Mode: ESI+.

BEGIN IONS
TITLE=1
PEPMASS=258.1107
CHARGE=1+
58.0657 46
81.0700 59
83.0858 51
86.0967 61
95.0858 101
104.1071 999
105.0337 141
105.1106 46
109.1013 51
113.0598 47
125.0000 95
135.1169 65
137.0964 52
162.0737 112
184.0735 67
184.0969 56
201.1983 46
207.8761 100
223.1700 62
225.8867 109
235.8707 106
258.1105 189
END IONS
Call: The ion is C8H21NO6P+. Class: Glycerophospholipids. (p = 1.00). Elutes at 215 s.
Assigned peaks: m/z 58.0657 C3H8N+; m/z 81.0700 C6H9+; m/z 83.0858 C6H11+; m/z 86.0967 C5H12N+; m/z 95.0858 C7H11+; m/z 104.1071 C5H14NO+; m/z 105.0337 C7H5O+; m/z 109.1013 C8H13+; m/z 113.0598 C6H9O2+; m/z 125.0000 C2H6O4P+; m/z 184.0735 C5H15NO4P+ loss of C3H6O2; m/z 258.1105 C8H21NO6P+ precursor

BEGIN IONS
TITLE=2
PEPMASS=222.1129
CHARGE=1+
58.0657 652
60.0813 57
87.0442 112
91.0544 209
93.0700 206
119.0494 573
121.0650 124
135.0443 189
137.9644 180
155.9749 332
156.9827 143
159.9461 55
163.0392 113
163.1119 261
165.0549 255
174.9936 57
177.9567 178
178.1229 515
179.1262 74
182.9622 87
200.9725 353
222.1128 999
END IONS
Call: The ion is C12H16NO3+. (p = 1.00). Elutes at 214 s.
Assigned peaks: m/z 58.0657 C3H8N+; m/z 60.0813 C3H10N+; m/z 87.0442 C4H7O2+; m/z 91.0544 C7H7+; m/z 93.0700 C7H9+; m/z 119.0494 C8H7O+; m/z 121.0650 C8H9O+; m/z 135.0443 C8H7O2+ loss of C4H9NO; m/z 163.0392 C9H7O3+ loss of C3H9N; m/z 163.1119 C11H15O+ loss of CHNO2; m/z 165.0549 C9H9O3+ loss of C3H7N; m/z 178.1229 C11H16NO+ loss of CO2; m/z 222.1128 C12H16NO3+ precursor

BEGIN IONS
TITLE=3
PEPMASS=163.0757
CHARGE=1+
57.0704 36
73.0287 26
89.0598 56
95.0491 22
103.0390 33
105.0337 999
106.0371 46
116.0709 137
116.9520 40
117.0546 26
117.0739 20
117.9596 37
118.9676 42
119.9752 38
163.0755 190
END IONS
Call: The ion is C10H11O2+. May be an in-source fragment. (p = 0.97). Elutes at 205 s.
Assigned peaks: m/z 105.0337 C7H5O+ loss of C3H6O; m/z 163.0755 C10H11O2+ precursor

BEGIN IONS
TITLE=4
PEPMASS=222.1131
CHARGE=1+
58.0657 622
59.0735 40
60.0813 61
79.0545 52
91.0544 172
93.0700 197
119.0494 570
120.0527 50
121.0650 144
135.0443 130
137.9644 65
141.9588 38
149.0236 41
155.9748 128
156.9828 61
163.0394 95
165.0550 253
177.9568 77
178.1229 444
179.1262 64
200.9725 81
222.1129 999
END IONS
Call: The ion is C12H16NO3+. (p = 1.00). Elutes at 203 s.
Assigned peaks: m/z 58.0657 C3H8N+; m/z 60.0813 C3H10N+; m/z 79.0545 C6H7+; m/z 91.0544 C7H7+; m/z 93.0700 C7H9+; m/z 119.0494 C8H7O+; m/z 121.0650 C8H9O+; m/z 135.0443 C8H7O2+ loss of C4H9NO; m/z 149.0236 C8H5O3+ loss of C4H11N; m/z 163.0394 C9H7O3+ loss of C3H9N; m/z 165.0550 C9H9O3+ loss of C3H7N; m/z 178.1229 C11H16NO+ loss of CO2; m/z 222.1129 C12H16NO3+ precursor

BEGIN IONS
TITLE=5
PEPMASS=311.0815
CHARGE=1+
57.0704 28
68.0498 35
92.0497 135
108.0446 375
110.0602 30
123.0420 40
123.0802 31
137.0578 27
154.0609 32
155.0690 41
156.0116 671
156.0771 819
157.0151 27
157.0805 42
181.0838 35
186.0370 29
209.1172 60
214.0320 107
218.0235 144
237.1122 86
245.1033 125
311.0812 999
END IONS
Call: Formula C12H14N4O4S, ion [M+H]+. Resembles Sulfadimethoxine (COc1cc(NS(=O)(=O)c2ccc(N)cc2)nc(OC)n1) but not peak for peak; possibly an isomer. Could also be Sulfadoxine (COc1ncnc(NS(=O)(=O)c2ccc(N)cc2)c1OC). Compound class: Benzenoids / Benzene and substituted derivatives. Elutes at 202 s.
Assigned peaks: m/z 92.0497 C6H6N+; m/z 108.0446 C6H6NO+; m/z 110.0602 C6H8NO+; m/z 154.0609 C6H8N3O2+; m/z 156.0116 C6H6NO2S+; m/z 156.0771 C6H10N3O2+; m/z 218.0235 C6H8N3O4S+ loss of C6H7N; m/z 245.1033 C12H13N4O2+ loss of H2O2S; m/z 311.0812 C12H15N4O4S+ precursor

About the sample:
Organism: Mus musculus
MS platform: Q Exactive
Method: C18 positive mode DDA Q Exactive
Study: Maternal Infant Mouse Antibiotics
MassIVE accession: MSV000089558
